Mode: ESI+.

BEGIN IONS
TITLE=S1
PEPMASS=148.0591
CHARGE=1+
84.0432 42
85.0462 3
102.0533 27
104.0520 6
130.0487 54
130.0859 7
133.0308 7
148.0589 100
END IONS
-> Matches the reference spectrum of glutamic acid. Formula C5H9NO4, ion [M+H]+, structure NC(CCC(=O)O)C(=O)O. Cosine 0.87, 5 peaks. RT 0.3 min.
Annotated peaks: 148.0589 C5H10NO4+ precursor; 130.0487 C5H8NO3+; 84.0432 C4H6NO+

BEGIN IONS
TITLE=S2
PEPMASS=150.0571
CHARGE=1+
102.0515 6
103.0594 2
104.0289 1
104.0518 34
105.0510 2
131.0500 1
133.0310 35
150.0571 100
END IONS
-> C5H11NO2S, seen as [M+H]+; assigned to Methionine, CSCCC(N)C(=O)O. RT 0.4 min.
Chance of each structure for C5H11NO2S [M+H]+: Methionine, CSCCC(N)C(=O)O (0.91); something else (0.09)
Annotated peaks: 150.0571 C5H12NO2S+ precursor; 133.0310 C5H9O2S+; 104.0518 C4H10NS+

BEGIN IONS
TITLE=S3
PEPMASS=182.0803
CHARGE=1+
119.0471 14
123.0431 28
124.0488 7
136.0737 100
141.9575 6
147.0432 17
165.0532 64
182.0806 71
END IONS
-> Level 2: Tyrosine | C9H11NO3 | [M+H]+ | NC(Cc1ccc(O)cc1)C(=O)O. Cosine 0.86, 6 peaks. RT 0.4 min.
Annotated peaks: 182.0806 C9H12NO3+ precursor; 165.0532 C9H9O3+; 147.0432 C9H7O2+; 123.0431 C7H7O2+

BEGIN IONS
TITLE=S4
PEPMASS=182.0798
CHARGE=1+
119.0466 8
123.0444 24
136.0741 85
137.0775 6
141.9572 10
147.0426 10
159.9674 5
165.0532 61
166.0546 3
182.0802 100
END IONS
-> Putatively Tyrosine (C9H11NO3, [M+H]+): c1cc(O)ccc1CC(N)C(=O)O. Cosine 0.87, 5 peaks. RT 0.6 min.
Annotated peaks: 182.0802 C9H12NO3+ precursor; 165.0532 C9H9O3+; 147.0426 C9H7O2+; 136.0741 C8H10NO+

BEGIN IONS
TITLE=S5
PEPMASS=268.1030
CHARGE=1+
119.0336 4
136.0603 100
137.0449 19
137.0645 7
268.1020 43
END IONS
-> C10H13N5O4, seen as [M+H]+; assigned to Adenosine, Nc1ncnc2c1ncn2C1OC(CO)C(O)C1O. RT 1.1 min.
Chance of each structure for C10H13N5O4 [M+H]+: Adenosine, Nc1ncnc2c1ncn2C1OC(CO)C(O)C1O (0.92); something else (0.08)
Annotated peaks: 268.1020 C10H14N5O4+ precursor; 137.0449 C5H5N4O+; 136.0603 C5H6N5+ protonated adenine

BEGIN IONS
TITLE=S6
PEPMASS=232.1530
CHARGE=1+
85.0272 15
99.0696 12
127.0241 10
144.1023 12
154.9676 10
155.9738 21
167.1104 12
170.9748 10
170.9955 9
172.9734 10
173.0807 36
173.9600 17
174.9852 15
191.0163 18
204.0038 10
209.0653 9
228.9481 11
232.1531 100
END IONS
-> CAR 4:0, C11H21NO4, [M+H]+; acylcarnitine by its class-specific fragments. RT 1.6 min.
Annotated peaks: 232.1531 C11H22NO4+ precursor; 173.0807 C8H13O4+; 85.0272 C4H5O2+

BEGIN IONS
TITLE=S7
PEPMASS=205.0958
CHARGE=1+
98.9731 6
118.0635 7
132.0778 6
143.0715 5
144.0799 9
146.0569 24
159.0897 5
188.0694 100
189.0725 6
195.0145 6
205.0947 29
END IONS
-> Level 2: Tryptophan | C11H12N2O2 | [M+H]+ | NC(Cc1c[nH]c2ccccc12)C(=O)O The spectrum does not separate it from O=C(O)CNCc1c[nH]c2ccccc12. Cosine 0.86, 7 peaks. RT 2.8 min.
Annotated peaks: 205.0947 C11H13N2O2+ precursor; 188.0694 C11H10NO2+; 144.0799 C10H10N+; 118.0635 C8H8N+

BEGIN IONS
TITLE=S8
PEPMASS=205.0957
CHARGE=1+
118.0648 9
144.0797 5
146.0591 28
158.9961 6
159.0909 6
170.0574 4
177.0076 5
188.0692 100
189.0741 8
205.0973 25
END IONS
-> [M+H]+, C11H12N2O2, NC(Cc1c[nH]c2ccccc12)C(=O)O, Tryptophan [level 2] Could also be O=C(O)CNCc1c[nH]c2ccccc12. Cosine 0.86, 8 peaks. RT 2.8 min.
Annotated peaks: 205.0973 C11H13N2O2+ precursor; 188.0692 C11H10NO2+; 159.0909 C10H11N2+; 146.0591 C9H8NO+; 144.0797 C10H10N+; 118.0648 C8H8N+

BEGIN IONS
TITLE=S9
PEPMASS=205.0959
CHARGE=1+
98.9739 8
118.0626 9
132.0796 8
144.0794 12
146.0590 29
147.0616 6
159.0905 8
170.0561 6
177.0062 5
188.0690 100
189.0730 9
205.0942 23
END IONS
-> [M+H]+ of Tryptophan (C11H12N2O2); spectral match. NC(Cc1c[nH]c2ccccc12)C(=O)O Alternative with the same formula: O=C(O)CNCc1c[nH]c2ccccc12. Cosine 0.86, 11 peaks. RT 2.8 min.
Annotated peaks: 205.0942 C11H13N2O2+ precursor; 188.0690 C11H10NO2+; 159.0905 C10H11N2+; 146.0590 C9H8NO+; 144.0794 C10H10N+; 132.0796 C9H10N+

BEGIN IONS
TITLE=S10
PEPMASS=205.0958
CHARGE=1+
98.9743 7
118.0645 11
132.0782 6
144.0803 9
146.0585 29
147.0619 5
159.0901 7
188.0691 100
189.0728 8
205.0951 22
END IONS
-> C11H12N2O2, seen as [M+H]+. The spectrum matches Tryptophan, NC(Cc1c[nH]c2ccccc12)C(=O)O (MSI level 2). Ambiguous: O=C(O)CNCc1c[nH]c2ccccc12 fits too. RT 2.8 min.
Annotated peaks: 205.0951 C11H13N2O2+ precursor; 188.0691 C11H10NO2+; 159.0901 C10H11N2+; 146.0585 C9H8NO+; 144.0803 C10H10N+; 118.0645 C8H8N+

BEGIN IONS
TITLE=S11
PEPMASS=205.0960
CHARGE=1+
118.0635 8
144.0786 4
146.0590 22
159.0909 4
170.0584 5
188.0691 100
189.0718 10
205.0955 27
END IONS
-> [M+H]+ of Tryptophan (C11H12N2O2); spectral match. c1(CC(N)C(=O)O)c[nH]c2ccccc12 The spectrum does not separate it from O=C(O)CNCc1c[nH]c2ccccc12. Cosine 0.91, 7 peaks. RT 2.9 min.
Annotated peaks: 205.0955 C11H13N2O2+ precursor; 188.0691 C11H10NO2+; 170.0584 C11H8NO+; 159.0909 C10H11N2+; 146.0590 C9H8NO+; 118.0635 C8H8N+

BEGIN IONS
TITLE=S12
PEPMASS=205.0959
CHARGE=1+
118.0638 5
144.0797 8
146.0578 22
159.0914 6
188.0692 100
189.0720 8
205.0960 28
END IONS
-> Tryptophan, C11H12N2O2, [M+H]+, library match (level 2). SMILES NC(Cc1c[nH]c2ccccc12)C(=O)O Ambiguous: O=C(O)CNCc1c[nH]c2ccccc12 fits too. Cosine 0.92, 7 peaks. RT 2.9 min.
Annotated peaks: 205.0960 C11H13N2O2+ precursor; 188.0692 C11H10NO2+; 159.0914 C10H11N2+; 144.0797 C10H10N+; 118.0638 C8H8N+

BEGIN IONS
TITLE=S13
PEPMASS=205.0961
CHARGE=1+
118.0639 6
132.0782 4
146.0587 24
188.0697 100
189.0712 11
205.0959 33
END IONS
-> [M+H]+, C11H12N2O2, NC(Cc1c[nH]c2ccccc12)C(=O)O, Tryptophan [level 2] The isomer O=C(O)CNCc1c[nH]c2ccccc12 fits about as well. RT 2.9 min.
Annotated peaks: 205.0959 C11H13N2O2+ precursor; 188.0697 C11H10NO2+; 146.0587 C9H8NO+; 118.0639 C8H8N+

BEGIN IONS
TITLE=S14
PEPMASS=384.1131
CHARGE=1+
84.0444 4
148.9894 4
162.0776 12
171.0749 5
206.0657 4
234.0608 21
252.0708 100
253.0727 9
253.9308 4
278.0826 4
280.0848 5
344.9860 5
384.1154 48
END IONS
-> [M+H]+ of C14H17N5O8. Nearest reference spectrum S-N6-succinyladenosine, C1(O)C(O)C(CO)OC1n1cnc2c(NC(CC(=O)O)C(=O)O)ncnc21; the fit is partial, so an isomer is as likely. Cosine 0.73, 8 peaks. RT 3.2 min.
Annotated peaks: 384.1154 C14H18N5O8+ precursor; 252.0708 C9H10N5O4+; 162.0776 C9H10N2O+•

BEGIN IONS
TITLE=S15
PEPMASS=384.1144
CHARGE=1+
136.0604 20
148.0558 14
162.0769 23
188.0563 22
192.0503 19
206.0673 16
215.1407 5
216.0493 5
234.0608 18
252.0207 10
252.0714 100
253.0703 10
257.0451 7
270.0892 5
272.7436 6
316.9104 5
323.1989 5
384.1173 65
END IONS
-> Level 3: C14H17N5O8 | [M+H]+ | S-N6-succinyladenosine or isomer | O=C(O)CC(Nc1ncnc2c1ncn2C1OC(CO)C(O)C1O)C(=O)O. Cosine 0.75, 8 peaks. RT 3.2 min.
Annotated peaks: 384.1173 C14H18N5O8+ precursor; 252.0714 C9H10N5O4+; 206.0673 C10H10N2O3+•; 188.0563 C8H6N5O+; 162.0769 C7H8N5+

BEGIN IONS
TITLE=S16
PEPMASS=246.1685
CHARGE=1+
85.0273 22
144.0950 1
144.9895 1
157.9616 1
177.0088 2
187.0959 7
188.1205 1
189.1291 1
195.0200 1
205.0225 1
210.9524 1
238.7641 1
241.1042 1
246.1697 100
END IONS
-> Composition C12H24NO4+; not identified further. RT 3.5 min.
Annotated peaks: 246.1697 C12H24NO4+ precursor; 187.0959 C9H15O4+; 85.0273 C4H5O2+

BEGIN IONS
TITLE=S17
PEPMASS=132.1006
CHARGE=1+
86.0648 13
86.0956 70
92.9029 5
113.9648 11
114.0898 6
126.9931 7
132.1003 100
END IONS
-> Likely formula C6H13NO2 ([M+H]+, ion C6H14NO2+). Likely class: Carboxylic acids and derivatives. RT 6.1 min.
Chance of each structure for C6H13NO2 [M+H]+: Leucine, CC(C)CC(N)C(=O)O (0.39); Isoleucine, CCC(C)C(N)C(=O)O (0.06); something else (0.55)
Annotated peaks: 132.1003 C6H14NO2+ precursor; 114.0898 C6H12NO+; 86.0956 C5H12N+

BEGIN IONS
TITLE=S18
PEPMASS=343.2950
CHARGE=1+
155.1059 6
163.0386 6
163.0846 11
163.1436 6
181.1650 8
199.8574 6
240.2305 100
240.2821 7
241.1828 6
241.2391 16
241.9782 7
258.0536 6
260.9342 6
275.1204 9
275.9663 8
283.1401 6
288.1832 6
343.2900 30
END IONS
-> Composition C19H39N2O3+; not identified further. RT 6.8 min.
Annotated peaks: 343.2900 C19H39N2O3+ precursor; 240.2305 C15H30NO+; 163.1436 C7H19N2O2+; 155.1059 C9H15O2+

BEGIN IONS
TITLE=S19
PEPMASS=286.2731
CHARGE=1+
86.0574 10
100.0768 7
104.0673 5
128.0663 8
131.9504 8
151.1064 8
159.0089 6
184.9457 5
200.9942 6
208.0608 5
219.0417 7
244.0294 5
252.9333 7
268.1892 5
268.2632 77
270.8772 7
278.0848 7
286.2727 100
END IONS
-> Composition C17H36NO2+; not identified further. RT 7.3 min.
Annotated peaks: 286.2727 C17H36NO2+ precursor; 268.2632 C17H34NO+

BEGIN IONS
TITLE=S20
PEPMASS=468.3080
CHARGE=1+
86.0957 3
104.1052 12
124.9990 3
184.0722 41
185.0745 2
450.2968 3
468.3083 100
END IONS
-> lysophosphatidylcholine; LPC 14:0; C22H46NO7P; [M+H]+. RT 7.7 min.
Annotated peaks: 468.3083 C22H47NO7P+ precursor; 450.2968 C22H45NO6P+; 184.0722 C5H15NO4P+; 124.9990 C2H6O4P+; 86.0957 C5H12N+

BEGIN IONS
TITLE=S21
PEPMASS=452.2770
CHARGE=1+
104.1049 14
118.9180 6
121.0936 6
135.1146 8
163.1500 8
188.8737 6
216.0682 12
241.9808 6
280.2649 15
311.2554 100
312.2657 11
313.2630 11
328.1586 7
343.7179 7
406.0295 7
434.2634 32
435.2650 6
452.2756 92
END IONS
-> Lipid: LPE 16:1 (C21H42NO7P, [M+H]+). RT 7.9 min.
Annotated peaks: 452.2756 C21H43NO7P+ precursor; 434.2634 C21H41NO6P+; 311.2554 C19H35O3+

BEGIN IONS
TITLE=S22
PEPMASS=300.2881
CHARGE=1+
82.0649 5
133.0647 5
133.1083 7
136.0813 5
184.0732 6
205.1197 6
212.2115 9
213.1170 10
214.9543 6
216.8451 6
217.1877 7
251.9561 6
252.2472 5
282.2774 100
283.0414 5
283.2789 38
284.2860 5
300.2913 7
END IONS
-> Likely formula C18H37NO2 ([M+H]+, ion C18H38NO2+). RT 7.9 min.
Annotated peaks: 300.2913 C18H38NO2+ precursor; 282.2774 C18H36NO+; 82.0649 C5H8N+

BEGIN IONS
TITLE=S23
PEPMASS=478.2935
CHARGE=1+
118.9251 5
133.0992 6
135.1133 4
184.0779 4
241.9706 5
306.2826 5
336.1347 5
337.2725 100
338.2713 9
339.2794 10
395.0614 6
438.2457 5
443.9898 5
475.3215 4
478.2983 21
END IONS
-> Level 3: LPE 18:2 | C23H44NO7P | [M+H]+. RT 8.0 min.
Annotated peaks: 337.2725 C21H37O3+

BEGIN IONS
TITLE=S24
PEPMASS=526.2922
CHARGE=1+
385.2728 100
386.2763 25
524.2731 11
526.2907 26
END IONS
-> Lipid: LPE 22:6 (C27H44NO7P, [M+H]+). RT 8.1 min.
Annotated peaks: 526.2907 C27H45NO7P+ precursor; 385.2728 C25H37O3+

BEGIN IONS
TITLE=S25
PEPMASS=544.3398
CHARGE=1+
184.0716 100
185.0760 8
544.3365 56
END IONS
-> Likely formula C28H50NO7P ([M+H]+, ion C28H51NO7P+). RT 8.1 min.
Annotated peaks: 544.3365 C28H51NO7P+ precursor; 184.0716 C5H15NO4P+

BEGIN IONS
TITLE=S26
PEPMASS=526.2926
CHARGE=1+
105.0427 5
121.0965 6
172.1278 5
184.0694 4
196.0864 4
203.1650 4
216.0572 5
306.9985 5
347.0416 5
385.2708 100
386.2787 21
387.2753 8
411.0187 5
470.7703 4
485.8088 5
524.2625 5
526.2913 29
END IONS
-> lysophosphatidylethanolamine; LPE 22:6; C27H44NO7P; [M+H]+. RT 8.1 min.
Annotated peaks: 526.2913 C27H45NO7P+ precursor; 386.2787 C21H41NO3P+; 385.2708 C25H37O3+

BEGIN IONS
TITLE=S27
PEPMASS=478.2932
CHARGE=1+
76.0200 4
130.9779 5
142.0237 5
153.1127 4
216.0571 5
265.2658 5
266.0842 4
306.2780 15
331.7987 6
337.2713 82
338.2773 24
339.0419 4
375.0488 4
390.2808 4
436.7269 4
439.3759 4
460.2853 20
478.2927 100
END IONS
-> [M+H]+ of LPE 18:2, C23H44NO7P (rule-based lipid annotation). RT 8.1 min.
Annotated peaks: 478.2927 C23H45NO7P+ precursor; 337.2713 C21H37O3+; 306.2780 C20H36NO+

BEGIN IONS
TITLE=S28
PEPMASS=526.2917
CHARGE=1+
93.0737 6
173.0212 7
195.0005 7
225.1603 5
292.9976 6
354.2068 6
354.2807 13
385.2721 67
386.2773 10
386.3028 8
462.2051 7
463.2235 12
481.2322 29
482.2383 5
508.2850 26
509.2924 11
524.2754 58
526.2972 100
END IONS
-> Formula only (level 4): ion C27H45NO7P+; adduct uncertain. RT 8.1 min.
Annotated peaks: 481.2322 C25H38O7P+; 463.2235 C25H36O6P+; 386.3028 C25H40NO2+; 385.2721 C25H37O3+; 225.1603 C10H26O3P+

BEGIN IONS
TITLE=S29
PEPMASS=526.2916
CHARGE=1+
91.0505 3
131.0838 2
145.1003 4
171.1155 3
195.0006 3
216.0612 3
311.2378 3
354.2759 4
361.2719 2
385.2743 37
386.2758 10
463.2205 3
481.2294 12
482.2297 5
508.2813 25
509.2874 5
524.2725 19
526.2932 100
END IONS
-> [M+H]+ of LPE 22:6, C27H44NO7P (rule-based lipid annotation). RT 8.2 min.
Annotated peaks: 526.2932 C27H45NO7P+ precursor; 508.2813 C27H43NO6P+; 482.2297 C24H37NO7P+; 481.2294 C25H38O7P+; 463.2205 C25H36O6P+; 361.2719 C23H37O3+; 216.0612 C5H15NO6P+; 171.1155 C13H15+; 145.1003 C11H13+; 131.0838 C10H11+

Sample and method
Species: Mus musculus
Mass spectrometer: Bruker impact HD (Q-TOF)
Run details: time: embryonic day 15.5
Dataset: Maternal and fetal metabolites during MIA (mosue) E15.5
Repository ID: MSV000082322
